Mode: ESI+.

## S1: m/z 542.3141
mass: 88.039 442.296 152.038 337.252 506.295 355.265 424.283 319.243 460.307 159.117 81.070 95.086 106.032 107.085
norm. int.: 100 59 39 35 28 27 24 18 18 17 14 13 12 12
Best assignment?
Main product ions: 442.296 C27H40NO4+, 88.039 C3H6NO2+. C28H48NO7S+; most likely C28H47NO7S as [M+H]+. No structure assigned. Likely class: Steroids and steroid derivatives. (p = 0.92). RT = 306 s

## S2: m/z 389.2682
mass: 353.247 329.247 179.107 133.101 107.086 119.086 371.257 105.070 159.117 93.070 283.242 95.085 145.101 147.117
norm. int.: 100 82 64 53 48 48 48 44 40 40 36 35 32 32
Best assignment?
Main product ions: 371.257 C24H35O3+, 353.247 C24H33O2+, 179.107 C11H15O2+, 133.101 C10H13+, 119.086 C9H11+, 107.086 C8H11+. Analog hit: 9-acetyl-17-hydroxy-10,14-dimethyl-20-oxahexacyclo[11.9.0.0<2,10>.0<4,9>.0<14, 19>.0<19,21>]docosane | CC(=O)C12CCCCC1CC1C3CC4OC45CC(O)CCC5(C)C3CCC12C | [M+H]+ | delta +1.9793 | +O -CH2. Likely C24H36O4, observed as [M+H]+. The scaffold is a hypothesis. RT = 301 s

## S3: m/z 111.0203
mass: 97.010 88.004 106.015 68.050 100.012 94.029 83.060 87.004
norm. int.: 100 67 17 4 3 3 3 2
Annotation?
No confident match or formula. RT = 322 s

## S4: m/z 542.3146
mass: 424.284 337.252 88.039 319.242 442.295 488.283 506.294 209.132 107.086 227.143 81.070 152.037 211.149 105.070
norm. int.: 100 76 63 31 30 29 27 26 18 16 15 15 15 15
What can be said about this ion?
C28H48NO7S+; most likely C28H47NO7S as [M+H]+. No structure assigned. (p = 0.94). RT = 329 s.
Ranked candidates for C28H47NO7S [M+H]+: CC(CCC(=O)NC(CS(C)=O)C(=O)O)C1CCC2C3C(O)CC4CC(O)CCC4(C)C3CC(O)C12C (in silico): 0.15 | something else: 0.85

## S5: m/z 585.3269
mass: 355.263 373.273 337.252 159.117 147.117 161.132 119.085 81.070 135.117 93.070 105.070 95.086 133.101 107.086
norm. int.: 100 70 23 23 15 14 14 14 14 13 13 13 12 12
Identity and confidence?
The ion is C30H49O11+. (p = 0.99). RT = 313 s.
Ranked candidates for C30H48O11 [M+H]+: hyocholate 6-O-(beta-glucuronate), CC(CCC(=O)O)C1CCC2C3C(O)C(OC4OC(C(=O)O)C(O)C(O)C4O)C4CC(O)CCC4(C)C3CCC12C: 0.08 | CC(CCC(=O)O)C1CCC2C3C(OC4OC(C(=O)O)C(O)C(O)C4O)C(O)C4CC(O)CCC4(C)C3CCC12C: 0.06 | something else: 0.86

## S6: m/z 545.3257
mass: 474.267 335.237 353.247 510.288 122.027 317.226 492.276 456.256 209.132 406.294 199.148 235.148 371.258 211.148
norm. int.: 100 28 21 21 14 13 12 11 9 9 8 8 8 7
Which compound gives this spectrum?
Assigned ions: 510.288 C27H44NO6S+, 474.267 C27H40NO4S+, 199.148 C15H19+, 122.027 C3H8NO2S+. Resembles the [M+NH4]+ spectrum of Cys-CA (CC(CCC(=O)NC(CS)C(=O)O)C1CCC2C3C(O)CC4CC(O)CCC4(C)C3CC(O)C12C, m/z 529.3306); the precursor differs by +O. Likely C27H45NO7S, observed as [M+NH4]+. The scaffold is a hypothesis. RT = 336 s

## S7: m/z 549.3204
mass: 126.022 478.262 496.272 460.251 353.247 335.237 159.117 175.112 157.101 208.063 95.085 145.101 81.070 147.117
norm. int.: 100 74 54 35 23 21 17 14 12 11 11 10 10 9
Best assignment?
Assigned ions: 496.272 C26H42NO6S+, 478.262 C26H40NO5S+, 460.251 C26H38NO4S+, 175.112 C12H15O+, 159.117 C12H15+, 126.022 C2H8NO3S+. C26H49N2O8S+; most likely C26H45NO8S as [M+NH4]+. No structure assigned. (p = 0.85). RT = 299 s.
Ranked candidates for C26H45NO8S [M+NH4]+: CC(CCC(=O)NCCS(=O)(=O)O)C1CCC2(O)C3C(O)CC4CC(O)CC(O)C4(C)C3CCC12C: 0.07 | CC(CCC(=O)NCCS(=O)(=O)O)C1CCC2C3C(O)CC4C(O)C(O)CCC4(C)C3CC(O)C12C: 0.04 | something else: 0.89

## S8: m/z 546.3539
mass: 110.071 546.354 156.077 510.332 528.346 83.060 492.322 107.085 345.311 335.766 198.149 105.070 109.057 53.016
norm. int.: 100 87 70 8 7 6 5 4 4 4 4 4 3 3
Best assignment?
Peaks explained: 510.332 C30H44N3O4+, 156.077 C6H10N3O2+, 110.071 C5H8N3+, 83.060 C4H7N2+. C30H48N3O6+; most likely C30H47N3O6 as [M+H]+. No structure assigned. (p = 0.99). RT = 301 s.
Ranked candidates for C30H47N3O6 [M+H]+: His-CA, CC(CCC(=O)NC(Cc1cnc[nH]1)C(=O)O)C1CCC2C3C(O)CC4CC(O)CCC4(C)C3CC(O)C12C: 0.14 | His-bMCA, CC(CCC(=O)NC(Cc1cnc[nH]1)C(=O)O)C1CCC2C3C(O)C(O)C4CC(O)CCC4(C)C3CCC12C (in silico): 0.08 | something else: 0.78

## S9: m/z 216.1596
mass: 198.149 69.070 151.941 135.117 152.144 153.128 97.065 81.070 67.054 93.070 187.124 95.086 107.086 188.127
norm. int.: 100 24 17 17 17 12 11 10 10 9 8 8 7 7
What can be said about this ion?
Fragment formulas: 198.149 C11H20NO2+, 135.117 C10H15+, 69.070 C5H9+. C11H22NO3+; most likely C11H21NO3 as [M+H]+. No structure assigned. (p = 0.97). RT = 288 s.
Ranked candidates for C11H21NO3 [M+H]+: 11-amino-11-oxoundecanoic acid, NC(=O)CCCCCCCCCC(=O)O (in silico): 0.12 | something else: 0.88

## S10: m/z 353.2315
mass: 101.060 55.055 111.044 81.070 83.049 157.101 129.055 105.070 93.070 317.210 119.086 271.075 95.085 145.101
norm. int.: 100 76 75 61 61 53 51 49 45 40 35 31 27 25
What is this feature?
Assigned ions: 111.044 C6H7O2+, 101.060 C5H9O2+, 81.070 C6H9+, 55.055 C4H7+. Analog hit: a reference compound | CCC=CCC(O)C=CC1C(O)CC2OC(=CCCCC(=O)O)CC21 | [M+H]+ | delta +2.0157 | +H2. Ion C20H33O5+, neutral C20H32O5. Reads as two more hydrogens (a reduced form). The scaffold is a hypothesis. RT = 309 s

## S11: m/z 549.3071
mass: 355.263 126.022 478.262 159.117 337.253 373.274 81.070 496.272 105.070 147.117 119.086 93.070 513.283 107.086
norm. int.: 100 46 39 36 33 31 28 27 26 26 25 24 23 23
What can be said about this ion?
Fragments: 355.263 C24H35O2+, 159.117 C12H15+. The ion is C30H45O9+. Likely class: Steroids and steroid derivatives. (p = 0.99). RT = 311 s

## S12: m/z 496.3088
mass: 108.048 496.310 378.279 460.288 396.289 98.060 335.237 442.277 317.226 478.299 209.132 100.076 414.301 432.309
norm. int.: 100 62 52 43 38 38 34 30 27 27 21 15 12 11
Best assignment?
Assigned ions: 460.288 C27H42NO3S+, 396.289 C26H38NO2+, 378.279 C26H36NO+, 108.048 C3H10NOS+. The ion is C27H46NO5S+. (p = 0.97). RT = 328 s

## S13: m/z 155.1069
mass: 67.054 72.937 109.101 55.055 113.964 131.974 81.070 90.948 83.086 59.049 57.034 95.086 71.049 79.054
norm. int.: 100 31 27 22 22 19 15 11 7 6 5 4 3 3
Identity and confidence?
Main product ions: 109.101 C8H13+, 67.054 C5H7+. C9H15O2+; most likely C9H14O2 as [M+H]+. No structure assigned. (p = 0.91). RT = 253 s

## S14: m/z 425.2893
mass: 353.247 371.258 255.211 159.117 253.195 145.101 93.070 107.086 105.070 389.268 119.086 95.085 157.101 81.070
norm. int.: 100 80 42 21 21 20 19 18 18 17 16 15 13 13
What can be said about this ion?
Assigned ions: 371.258 C24H35O3+, 353.247 C24H33O2+. C24H41O6+; most likely C24H40O6 as [M+H]+. No structure assigned. (p = 0.92). RT = 339 s

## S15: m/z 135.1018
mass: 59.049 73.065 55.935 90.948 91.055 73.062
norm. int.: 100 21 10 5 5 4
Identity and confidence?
Peaks explained: 73.065 C4H9O+, 59.049 C3H7O+. C6H15O3+; most likely C6H14O3 as [M+H]+. No structure assigned. (p = 0.97). RT = 204 s.
Ranked candidates for C6H14O3 [M+H]+: Diglyme, COCCOCCOC: 0.44 | poly(propylene glycol) macromolecule, CC(O)COC(C)CO: 0.04 | something else: 0.52

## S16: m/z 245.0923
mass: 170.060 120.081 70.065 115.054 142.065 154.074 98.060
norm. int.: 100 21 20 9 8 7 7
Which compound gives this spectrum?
Peaks explained: 170.060 C11H8NO+, 120.081 C8H10N+, 70.065 C4H8N+. C13H13N2O3+; most likely C13H12N2O3 as [M+H]+. No structure assigned. Likely class: Carboxylic acids and derivatives. (p = 0.96). RT = 263 s.
Ranked candidates for C13H12N2O3 [M+H]+: 2-[3-(1H-indol-2-yl)prop-2-enoylamino]acetic acid, O=C(O)CNC(=O)C=Cc1cc2ccccc2[nH]1: 0.18 | Indolyl-3-acryloylglycine, O=C(O)CNC(=O)C=Cc1c[nH]c2ccccc12: 0.08 | 2-[(5-phenyl-1H-pyrrole-2-carbonyl)amino]acetic acid, O=C(O)CNC(=O)c1ccc(-c2ccccc2)[nH]1: 0.03 | something else: 0.71

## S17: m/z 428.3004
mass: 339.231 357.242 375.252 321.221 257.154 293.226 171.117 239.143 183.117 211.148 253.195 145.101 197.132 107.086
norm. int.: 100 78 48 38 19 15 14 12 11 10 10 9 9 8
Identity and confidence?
Peaks explained: 357.242 C23H33O3+, 339.231 C23H31O2+. C23H42NO6+; most likely C23H38O6 as [M+NH4]+. No structure assigned. (p = 0.96). RT = 322 s

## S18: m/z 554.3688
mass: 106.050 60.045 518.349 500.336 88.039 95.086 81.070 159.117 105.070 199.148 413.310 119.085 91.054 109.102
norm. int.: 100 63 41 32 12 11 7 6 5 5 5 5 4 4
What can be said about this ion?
Assigned ions: 518.349 C30H48NO6+, 500.336 C30H46NO5+, 106.050 C3H8NO3+, 60.045 C2H6NO+. C30H52NO8+; most likely C30H51NO8 as [M+H]+. No structure assigned. (p = 0.96). RT = 324 s

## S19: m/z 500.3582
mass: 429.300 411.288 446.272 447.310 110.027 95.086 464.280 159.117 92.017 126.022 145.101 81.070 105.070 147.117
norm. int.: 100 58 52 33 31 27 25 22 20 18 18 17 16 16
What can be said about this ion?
Fragments: 447.310 C27H43O5+, 429.300 C27H41O4+, 159.117 C12H15+, 95.086 C7H11+. C27H50NO7+; most likely C27H46O7 as [M+NH4]+. No structure assigned. Likely class: Steroids and steroid derivatives. (p = 0.99). RT = 314 s.
Ranked candidates for C27H46O7 [M+NH4]+: CC(CCC(O)C(C)C(=O)O)C1CCC2C3C(O)C(O)C4CC(O)CCC4(C)C3CC(O)C12C: 0.28 | CC(CCC(O)C(C)C(=O)O)C1CCC2C3C(O)CC4CC(O)CC(O)C4(C)C3CC(O)C12C: 0.14 | something else: 0.58

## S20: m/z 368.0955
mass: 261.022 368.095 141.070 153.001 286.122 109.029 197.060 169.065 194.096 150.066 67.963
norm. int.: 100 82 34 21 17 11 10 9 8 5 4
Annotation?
Fragments: 261.022 C13H9O4S+, 141.070 C11H9+. The ion is C20H18NO4S+. (p = 0.95). RT = 258 s

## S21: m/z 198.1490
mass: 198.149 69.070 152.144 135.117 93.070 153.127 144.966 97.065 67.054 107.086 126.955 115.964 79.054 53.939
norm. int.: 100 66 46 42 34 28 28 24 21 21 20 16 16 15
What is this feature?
Fragment formulas: 152.144 C10H18N+, 135.117 C10H15+, 93.070 C7H9+, 69.070 C5H9+. The ion is C11H20NO2+. (p = 1.00). RT = 288 s.
Ranked candidates: azacyclododecane-2,12-dione, O=C1CCCCCCCCCC(=O)N1 as [M+H]+: 0.09 | 11-amino-11-oxoundecanoic acid, NC(=O)CCCCCCCCCC(=O)O as [M+H-H2O]+ (in silico): 0.03 | something else: 0.88

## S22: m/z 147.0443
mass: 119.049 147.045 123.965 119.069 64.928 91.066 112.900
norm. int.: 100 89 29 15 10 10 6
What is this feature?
The ion is C9H7O2+. Possibly formed in the source. (p = 1.00). RT = 213 s

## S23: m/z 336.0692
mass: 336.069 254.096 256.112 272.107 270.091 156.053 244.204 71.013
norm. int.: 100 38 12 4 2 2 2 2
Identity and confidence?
Main product ions: 256.112 C19H14N+, 254.096 C19H12N+. Best ion formula, uncertain: C19H14NO3S+. (p = 0.74). RT = 257 s

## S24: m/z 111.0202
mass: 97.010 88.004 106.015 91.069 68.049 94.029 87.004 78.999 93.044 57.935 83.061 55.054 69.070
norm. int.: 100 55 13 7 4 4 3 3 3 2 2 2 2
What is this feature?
Not annotated. RT = 307 s

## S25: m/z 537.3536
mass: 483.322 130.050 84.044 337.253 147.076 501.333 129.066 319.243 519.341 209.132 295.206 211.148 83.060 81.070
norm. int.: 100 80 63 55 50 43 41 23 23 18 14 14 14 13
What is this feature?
Peaks explained: 483.322 C29H43N2O4+, 147.076 C5H11N2O3+, 130.050 C5H8NO3+, 84.044 C4H6NO+. C29H49N2O7+; most likely C29H48N2O7 as [M+H]+. No structure assigned. Likely class: Steroids and steroid derivatives. (p = 0.96). RT = 328 s.
Ranked candidates for C29H48N2O7 [M+H]+: Gln-CA, CC(CCC(=O)NC(CCC(N)=O)C(=O)O)C1CCC2C3C(O)CC4CC(O)CCC4(C)C3CC(O)C12C: 0.22 | CC(CCC(=O)C(N)(CCC(N)=O)C(=O)O)C1CCC2C3C(O)CC4CC(O)CCC4(C)C3CC(O)C12C: 0.04 | something else: 0.74

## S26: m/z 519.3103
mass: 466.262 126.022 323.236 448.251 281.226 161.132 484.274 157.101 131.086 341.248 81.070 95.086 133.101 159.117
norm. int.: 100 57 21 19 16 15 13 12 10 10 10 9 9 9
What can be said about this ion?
Assigned ions: 466.262 C25H40NO5S+, 126.022 C2H8NO3S+. C25H47N2O7S+; most likely C25H43NO7S as [M+NH4]+. No structure assigned. Likely class: Steroids and steroid derivatives. (p = 0.96). RT = 287 s.
Ranked candidates for C25H43NO7S [M+NH4]+: CC(CC(=O)NCCS(=O)(=O)O)C1CCC2C3C(O)CC4CC(O)CCC4(C)C3CC(O)C12C: 0.16 | CC(CC(=O)NCCS(=O)(=O)O)C1CCC2C3C(O)C(O)C4CC(O)CCC4(C)C3CCC12C (in silico): 0.12 | CC12CCC(O)CC1CC(O)C1C2CC(O)C2(C)C(CCCC(=O)NCCS(=O)(=O)O)CCC12: 0.04 | something else: 0.68

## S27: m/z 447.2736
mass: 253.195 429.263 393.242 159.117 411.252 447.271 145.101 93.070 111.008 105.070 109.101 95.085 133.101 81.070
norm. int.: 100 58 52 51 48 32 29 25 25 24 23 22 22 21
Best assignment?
Fragments: 429.263 C26H37O5+, 411.252 C26H35O4+, 393.242 C26H33O3+, 253.195 C19H25+, 159.117 C12H15+, 145.101 C11H13+. Level 3: related to the [M+H]+ ion of Telocinobufagin, CC12CCC(O)CC1(O)CCC1C2CCC2(C)C(c3ccc(=O)oc3)CCC12O, with +C2H4O (+44.0262 Da). Likely C26H38O6, observed as [M+H]+. The link is tentative. RT = 331 s

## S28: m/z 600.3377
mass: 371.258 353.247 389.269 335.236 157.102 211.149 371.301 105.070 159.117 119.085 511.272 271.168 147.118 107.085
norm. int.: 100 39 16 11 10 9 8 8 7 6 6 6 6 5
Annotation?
Assigned ions: 389.269 C24H37O4+, 371.258 C24H35O3+, 157.102 C12H13+. C30H50NO11+; most likely C30H46O11 as [M+NH4]+. No structure assigned. (p = 0.94). RT = 334 s

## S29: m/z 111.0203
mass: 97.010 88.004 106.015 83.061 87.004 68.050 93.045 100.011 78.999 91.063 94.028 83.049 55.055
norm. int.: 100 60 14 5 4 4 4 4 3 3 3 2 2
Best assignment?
No confident match or formula. RT = 303 s

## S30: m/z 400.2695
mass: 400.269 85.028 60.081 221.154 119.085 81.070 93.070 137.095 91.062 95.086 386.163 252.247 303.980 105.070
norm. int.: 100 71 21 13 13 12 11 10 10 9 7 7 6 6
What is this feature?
Lipid: CAR 14:2;O2 (C21H37NO6, [M+H]+). RT = 307 s

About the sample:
Organism or sample type: Mus musculus
Acquired on: Q Exactive
Preparation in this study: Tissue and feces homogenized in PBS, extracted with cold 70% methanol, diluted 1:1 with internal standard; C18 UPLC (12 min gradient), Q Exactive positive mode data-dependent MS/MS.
This injection: extract: 70% methanol; material: gallbladder
Data set: BAAT knockout mouse metabolome
Tags: Mouse, bile acid, BAAT
